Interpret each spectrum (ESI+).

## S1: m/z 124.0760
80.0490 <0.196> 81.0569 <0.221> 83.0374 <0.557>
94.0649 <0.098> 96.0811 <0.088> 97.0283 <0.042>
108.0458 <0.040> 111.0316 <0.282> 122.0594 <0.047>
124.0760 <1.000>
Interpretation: Main product ions: 94.0649 C6H8N+, 80.0490 C5H6N+. C7H10NO+; most likely C7H9NO as [M+H]+. No structure assigned. Likely class: Pyridines and derivatives. Retention time: 0.4 min.

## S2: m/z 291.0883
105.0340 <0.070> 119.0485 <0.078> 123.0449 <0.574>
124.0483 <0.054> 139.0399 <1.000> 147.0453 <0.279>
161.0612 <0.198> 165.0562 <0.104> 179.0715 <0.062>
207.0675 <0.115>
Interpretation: Peaks explained: 139.0399 C7H7O3+, 123.0449 C7H7O2+. Putatively epicatechin (C15H14O6, [M+H]+): Oc1cc(O)c2c(c1)OC(c1ccc(O)c(O)c1)C(O)C2 The spectrum does not separate it from 3`,4,4`,5,7-Pentahydroxyflavan (Oc1cc(O)c2c(c1)OC(c1ccc(O)c(O)c1)CC2O). Belongs to Flavonoids. Retention time: 1.7 min.

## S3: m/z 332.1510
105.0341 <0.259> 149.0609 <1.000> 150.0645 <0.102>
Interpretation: Assigned ions: 149.0609 C9H9O2+, 105.0341 C7H5O+. Diethylene glycol dibenzoate, O=C(OCCOCCOC(=O)c1ccccc1)c1ccccc1; C18H18O5, [M+NH4]+. No standard was run. Likely class: Benzene and substituted derivatives. Retention time: 1.8 min.
Candidates for C18H18O5 [M+NH4]+, with the chance of each: 97% Diethylene glycol dibenzoate, O=C(OCCOCCOC(=O)c1ccccc1)c1ccccc1; 3% not listed

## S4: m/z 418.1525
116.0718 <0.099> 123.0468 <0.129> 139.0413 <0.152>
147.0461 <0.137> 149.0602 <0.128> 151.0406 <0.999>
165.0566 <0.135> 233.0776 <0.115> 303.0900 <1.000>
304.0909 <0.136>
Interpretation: Assigned ions: 303.0900 C16H15O6+, 165.0566 C9H9O3+, 151.0406 C8H7O3+, 149.0602 C9H9O2+, 147.0461 C9H7O2+, 116.0718 C5H10NO2+. C21H24NO8+; most likely C21H23NO8 as [M+H]+. No structure assigned. Likely class: Flavonoids. Retention time: 2.4 min.
Candidates for C21H23NO8 [M+H]+, with the chance of each: 17% O=C(O)C1CCCN1Cc1c(O)cc(O)c2c1OC(c1ccc(O)c(O)c1)C(O)C2 (in silico); 83% not listed

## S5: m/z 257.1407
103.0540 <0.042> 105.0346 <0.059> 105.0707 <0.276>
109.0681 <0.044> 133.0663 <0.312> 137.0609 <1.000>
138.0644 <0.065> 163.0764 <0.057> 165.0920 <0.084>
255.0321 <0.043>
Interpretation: C13H21O5+; most likely C13H20O5 as [M+H]+. No structure assigned. Retention time: 2.6 min.
Candidates for C13H20O5 [M+H]+, with the chance of each: 50% 2-[4-(3-Hydroxypropyl)-2-methoxyphenoxy]-1,3-propanediol, COc1cc(CCCO)ccc1OC(CO)CO; 50% not listed

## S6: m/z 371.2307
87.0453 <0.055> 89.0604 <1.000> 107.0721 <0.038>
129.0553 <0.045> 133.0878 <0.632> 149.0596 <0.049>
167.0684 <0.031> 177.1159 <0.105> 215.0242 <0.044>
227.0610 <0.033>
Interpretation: Assigned ions: 149.0596 C9H9O2+, 133.0878 C6H13O3+, 89.0604 C4H9O2+, 87.0453 C4H7O2+. Octaethylene glycol, OCCOCCOCCOCCOCCOCCOCCOCCO; C16H34O9, [M+H]+. No standard was run. Likely class: Organooxygen compounds. Retention time: 2.8 min.
Candidates for C16H34O9 [M+H]+, with the chance of each: 91% Octaethylene glycol, OCCOCCOCCOCCOCCOCCOCCOCCO; 9% not listed

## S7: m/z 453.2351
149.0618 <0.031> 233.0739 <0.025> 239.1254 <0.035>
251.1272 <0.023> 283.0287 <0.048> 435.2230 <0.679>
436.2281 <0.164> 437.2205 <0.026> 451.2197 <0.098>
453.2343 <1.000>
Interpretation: C19H34N4NaO7+; most likely C19H34N4O7 as [M+Na]+. No structure assigned. Another ion of the same compound would help confirm this. Retention time: 2.9 min.

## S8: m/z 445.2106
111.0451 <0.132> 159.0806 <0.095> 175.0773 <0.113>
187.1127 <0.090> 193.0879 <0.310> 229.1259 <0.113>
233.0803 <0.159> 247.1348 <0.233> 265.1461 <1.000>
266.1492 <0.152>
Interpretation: Level 2: C21H32O10 | [M+H]+ | O=C(O)C=C(C)C=CC1(O)C2(C)COC1(C)CC(OC1OC(CO)C(O)C(O)C1O)C2 Stereochemistry is not determined. Class: Lipids and lipid-like molecules > Prenol lipids. Retention time: 2.9 min.

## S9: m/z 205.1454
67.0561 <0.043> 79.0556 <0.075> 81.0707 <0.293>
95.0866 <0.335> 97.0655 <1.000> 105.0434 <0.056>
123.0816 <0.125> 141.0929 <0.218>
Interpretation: Main product ions: 141.0929 C8H13O2+, 123.0816 C8H11O+, 97.0655 C6H9O+, 95.0866 C7H11+, 81.0707 C6H9+, 79.0556 C6H7+. C10H21O4+; most likely C10H20O4 as [M+H]+. No structure assigned. Retention time: 3.1 min.

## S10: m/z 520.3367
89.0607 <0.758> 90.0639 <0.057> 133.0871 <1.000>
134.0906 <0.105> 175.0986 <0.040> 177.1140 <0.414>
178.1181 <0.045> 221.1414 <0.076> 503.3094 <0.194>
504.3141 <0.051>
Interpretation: Main product ions: 177.1140 C8H17O4+, 133.0871 C6H13O3+, 89.0607 C4H9O2+. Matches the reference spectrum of undecaethylene glycol. Formula C22H46O12, ion [M+NH4]+, structure OCCOCCOCCOCCOCCOCCOCCOCCOCCOCCOCCO. Regioisomers cannot be ruled out by MS2. (Organic oxygen compounds > Organooxygen compounds). Retention time: 3.2 min.

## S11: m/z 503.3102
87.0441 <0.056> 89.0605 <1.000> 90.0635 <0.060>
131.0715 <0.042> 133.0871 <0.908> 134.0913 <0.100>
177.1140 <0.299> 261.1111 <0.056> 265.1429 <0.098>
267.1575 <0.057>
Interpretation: Fragment formulas: 177.1140 C8H17O4+, 133.0871 C6H13O3+, 131.0715 C6H11O3+, 89.0605 C4H9O2+, 87.0441 C4H7O2+. [M+H]+ of undecaethylene glycol (C22H46O12); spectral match. OCCOCCOCCOCCOCCOCCOCCOCCOCCOCCOCCO. Belongs to Organic oxygen compounds / Organooxygen compounds. Co-elutes with S10, which gives this ion as a fragment: possibly formed in the source. Retention time: 3.2 min.

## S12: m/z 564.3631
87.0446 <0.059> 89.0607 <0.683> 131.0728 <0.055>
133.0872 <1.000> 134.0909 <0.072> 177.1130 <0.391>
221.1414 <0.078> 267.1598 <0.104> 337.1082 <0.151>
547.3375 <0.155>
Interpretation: Peaks explained: 547.3375 C24H51O13+, 267.1598 C15H23O4+, 221.1414 C10H21O5+, 177.1130 C8H17O4+, 133.0872 C6H13O3+, 89.0607 C4H9O2+. dodecaethylene glycol, OCCOCCOCCOCCOCCOCCOCCOCCOCCOCCOCCOCCO; C24H50O13, [M+NH4]+. No standard was run. Likely class: Organooxygen compounds. Retention time: 3.3 min.
Candidates for C24H50O13 [M+NH4]+, with the chance of each: 93% dodecaethylene glycol, OCCOCCOCCOCCOCCOCCOCCOCCOCCOCCOCCOCCO; 7% not listed

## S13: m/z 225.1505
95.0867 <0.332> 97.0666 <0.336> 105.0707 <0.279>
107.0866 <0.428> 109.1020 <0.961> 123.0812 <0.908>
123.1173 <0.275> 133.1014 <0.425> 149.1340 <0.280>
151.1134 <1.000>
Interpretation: Fragment formulas: 151.1134 C10H15O+, 109.1020 C8H13+. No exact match. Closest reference: 3-hydroxy-4-decenoic acid, CCCCCC=CC(O)CC(=O)O ([M+H-H2O]+ 169.1223), shifted by +56.0262 (+C3H4O). That gives C13H21O3+. Treat the relationship as a lead only. Retention time: 3.3 min.

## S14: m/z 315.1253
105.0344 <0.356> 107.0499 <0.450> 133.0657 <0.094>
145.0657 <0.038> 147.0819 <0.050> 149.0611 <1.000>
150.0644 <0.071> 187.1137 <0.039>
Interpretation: Fragment formulas: 149.0611 C9H9O2+, 107.0499 C7H7O+. Diethylene glycol dibenzoate, O=C(OCCOCCOC(=O)c1ccccc1)c1ccccc1; C18H18O5, [M+H]+. No standard was run. Likely class: Benzene and substituted derivatives. Retention time: 3.6 min.
Candidates for C18H18O5 [M+H]+, with the chance of each: 91% Diethylene glycol dibenzoate, O=C(OCCOCCOC(=O)c1ccccc1)c1ccccc1; 9% not listed

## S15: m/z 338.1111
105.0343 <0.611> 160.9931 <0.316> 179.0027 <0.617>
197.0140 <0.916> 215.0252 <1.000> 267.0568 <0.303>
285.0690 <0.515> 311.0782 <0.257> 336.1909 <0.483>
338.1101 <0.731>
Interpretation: No annotation. Retention time: 3.9 min.

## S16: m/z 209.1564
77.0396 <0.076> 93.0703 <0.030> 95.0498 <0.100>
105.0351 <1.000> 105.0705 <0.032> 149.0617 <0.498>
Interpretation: Main product ions: 105.0351 C7H5O+, 95.0498 C6H7O+, 77.0396 C6H5+. Ion formula C13H21O2+; adduct and structure open. Retention time: 4.2 min.

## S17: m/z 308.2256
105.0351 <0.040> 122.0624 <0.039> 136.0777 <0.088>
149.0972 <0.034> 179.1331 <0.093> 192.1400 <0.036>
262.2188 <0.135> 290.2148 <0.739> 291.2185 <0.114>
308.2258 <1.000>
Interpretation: Assigned ions: 290.2148 C18H28NO2+, 262.2188 C17H28NO+, 136.0777 C8H10NO+. C18H30NO3+; most likely C18H29NO3 as [M+H]+. No structure assigned. Retention time: 4.3 min.

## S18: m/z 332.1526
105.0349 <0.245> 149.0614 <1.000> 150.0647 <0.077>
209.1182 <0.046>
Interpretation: Fragment formulas: 209.1182 C12H17O3+, 149.0614 C9H9O2+, 105.0349 C7H5O+. Diethylene glycol dibenzoate, O=C(OCCOCCOC(=O)c1ccccc1)c1ccccc1; C18H18O5, [M+NH4]+. No standard was run. Likely class: Benzene and substituted derivatives. Retention time: 4.3 min.
Candidates for C18H18O5 [M+NH4]+, with the chance of each: 97% Diethylene glycol dibenzoate, O=C(OCCOCCOC(=O)c1ccccc1)c1ccccc1; 3% not listed

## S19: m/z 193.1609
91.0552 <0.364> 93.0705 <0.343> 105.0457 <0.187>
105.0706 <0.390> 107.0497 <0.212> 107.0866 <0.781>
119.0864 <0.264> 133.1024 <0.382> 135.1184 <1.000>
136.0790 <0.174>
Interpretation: Fragments: 135.1184 C10H15+, 133.1024 C10H13+, 107.0866 C8H11+, 105.0706 C8H9+, 93.0705 C7H9+, 91.0552 C7H7+. Ion formula C13H21O+; adduct and structure open. Retention time: 4.4 min.

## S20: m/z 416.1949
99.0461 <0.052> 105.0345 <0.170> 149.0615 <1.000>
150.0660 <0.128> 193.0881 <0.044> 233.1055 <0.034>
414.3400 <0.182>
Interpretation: Fragments: 149.0615 C9H9O2+, 105.0345 C7H5O+. C19H30NO9+; most likely C19H26O9 as [M+NH4]+. No structure assigned. Likely class: Benzene and substituted derivatives. Retention time: 4.5 min.
Candidates for C19H26O9 [M+NH4]+, with the chance of each: 21% O=C(CCC(=O)OCCOCCOC(=O)c1ccccc1)OCCOCCO (in silico); 79% not listed

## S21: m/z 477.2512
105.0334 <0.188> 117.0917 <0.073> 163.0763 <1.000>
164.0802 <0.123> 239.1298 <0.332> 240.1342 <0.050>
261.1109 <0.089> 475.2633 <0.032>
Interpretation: Assigned ions: 239.1298 C13H19O4+, 163.0763 C10H11O2+, 117.0917 C6H13O2+, 105.0334 C7H5O+. Ion formula C26H37O8+; adduct and structure open. Likely class: Benzene and substituted derivatives. Retention time: 4.7 min.
Candidates for C13H18O4 [2M+H]+, with the chance of each: 30% 1-(2-hydroxypropoxy)propan-2-yl benzoate, CC(O)COCC(C)OC(=O)c1ccccc1; 12% 3-(3-hydroxypropoxy)propyl benzoate, O=C(OCCCOCCCO)c1ccccc1; 8% 1-(1-hydroxypropan-2-yloxy)propan-2-yl benzoate, CC(CO)OCC(C)OC(=O)c1ccccc1; 7% 2-(2-hydroxypropoxy)propyl benzoate, CC(O)COC(C)COC(=O)c1ccccc1; 43% not listed

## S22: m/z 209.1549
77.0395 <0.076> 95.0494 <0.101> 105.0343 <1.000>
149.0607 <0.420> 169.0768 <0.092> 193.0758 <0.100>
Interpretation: Ion formula C13H21O2+; adduct and structure open. Retention time: 4.8 min.

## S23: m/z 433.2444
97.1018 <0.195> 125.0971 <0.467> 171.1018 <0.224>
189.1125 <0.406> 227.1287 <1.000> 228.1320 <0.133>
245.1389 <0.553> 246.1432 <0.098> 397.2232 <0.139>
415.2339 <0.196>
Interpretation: Assigned ions: 245.1389 C12H21O5+, 227.1287 C12H19O4+, 189.1125 C9H17O4+, 125.0971 C8H13O+. Tentative composition C21H37O9+. Retention time: 4.9 min.

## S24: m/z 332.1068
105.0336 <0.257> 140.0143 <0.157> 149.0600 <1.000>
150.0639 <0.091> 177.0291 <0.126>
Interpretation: Unassigned. Retention time: 5.0 min.

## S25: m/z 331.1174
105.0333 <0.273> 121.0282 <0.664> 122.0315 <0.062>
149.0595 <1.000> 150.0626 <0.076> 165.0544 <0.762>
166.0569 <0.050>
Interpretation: Fragment formulas: 149.0595 C9H9O2+, 121.0282 C7H5O2+, 105.0333 C7H5O+. C18H19O6+; most likely C18H18O6 as [M+H]+. No structure assigned. Likely class: Benzene and substituted derivatives. Retention time: 5.2 min.
Candidates for C18H18O6 [M+H]+, with the chance of each: 17% O=C(OCCOCCOC(=O)c1ccc(O)cc1)c1ccccc1 (in silico); 6% O=C(OCCOCCOC(=O)c1ccccc1O)c1ccccc1 (in silico); 77% not listed

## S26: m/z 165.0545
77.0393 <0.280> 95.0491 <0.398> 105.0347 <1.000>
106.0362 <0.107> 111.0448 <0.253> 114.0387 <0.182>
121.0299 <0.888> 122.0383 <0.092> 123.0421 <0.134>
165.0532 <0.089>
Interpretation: Peaks explained: 121.0299 C7H5O2+, 105.0347 C7H5O+, 95.0491 C6H7O+, 77.0393 C6H5+. Ion formula C9H9O3+; adduct and structure open. Retention time: 5.3 min.

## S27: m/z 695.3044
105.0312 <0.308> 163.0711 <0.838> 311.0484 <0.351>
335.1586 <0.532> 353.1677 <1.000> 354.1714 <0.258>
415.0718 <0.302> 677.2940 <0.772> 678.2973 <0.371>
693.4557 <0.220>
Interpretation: Main product ions: 677.2940 C38H43F2N2O5S+, 163.0711 C6H12FN2S+, 105.0312 C2H5N2O3+. Best formula C38H44F2N2O6S as [M+H]+; not identified further. Retention time: 6.9 min.

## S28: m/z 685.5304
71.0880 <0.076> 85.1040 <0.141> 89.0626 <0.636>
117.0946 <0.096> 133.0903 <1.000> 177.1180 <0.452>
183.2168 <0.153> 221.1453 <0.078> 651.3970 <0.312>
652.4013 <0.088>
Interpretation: No annotation. Retention time: 7.4 min.

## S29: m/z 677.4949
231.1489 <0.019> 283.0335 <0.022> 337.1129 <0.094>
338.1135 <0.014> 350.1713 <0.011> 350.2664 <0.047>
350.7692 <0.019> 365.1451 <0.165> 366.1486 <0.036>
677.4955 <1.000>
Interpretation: Unknown. Retention time: 7.8 min.

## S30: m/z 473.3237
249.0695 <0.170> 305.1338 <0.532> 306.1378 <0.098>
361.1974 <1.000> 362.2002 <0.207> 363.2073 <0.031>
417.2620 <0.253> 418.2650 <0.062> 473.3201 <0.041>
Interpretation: Fragments: 361.1974 C21H30O3P+, 305.1338 C17H22O3P+, 249.0695 C13H14O3P+. C29H46O3P+; most likely C29H45O3P as [M+H]+. No structure assigned. Likely class: Benzene and substituted derivatives. Retention time: 9.3 min.
Candidates for C29H45O3P [M+H]+, with the chance of each: 25% CC(C)(C)c1ccc(OP(C)(=O)Oc2ccc(C(C)(C)C)cc2C(C)(C)C)c(C(C)(C)C)c1; 14% bis(2,4-ditert-butylphenyl) methyl phosphite, COP(Oc1ccc(C(C)(C)C)cc1C(C)(C)C)Oc1ccc(C(C)(C)C)cc1C(C)(C)C; 11% Cc1cc(C(C)(C)C)c(OP(O)Oc2ccc(C(C)(C)C)cc2C(C)(C)C)c(C(C)(C)C)c1; 50% not listed

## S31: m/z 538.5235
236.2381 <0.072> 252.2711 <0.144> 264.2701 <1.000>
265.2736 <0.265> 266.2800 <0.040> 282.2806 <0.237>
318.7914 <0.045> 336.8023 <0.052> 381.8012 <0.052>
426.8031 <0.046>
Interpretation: Assigned ions: 282.2806 C18H36NO+, 264.2701 C18H34N+. Level 3: Cer 18:1;O2/16:0 | C34H67NO3 | [M+H]+. Retention time: 10.9 min.

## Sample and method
Source: Homo sapiens
Mass spectrometer: maXis
Preparation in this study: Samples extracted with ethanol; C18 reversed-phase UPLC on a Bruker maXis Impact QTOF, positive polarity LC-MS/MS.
Material: feces
Clinical group: healthy late preterm infant
Method: C18 RP-UPLC maXis Impact positive mode
Keywords: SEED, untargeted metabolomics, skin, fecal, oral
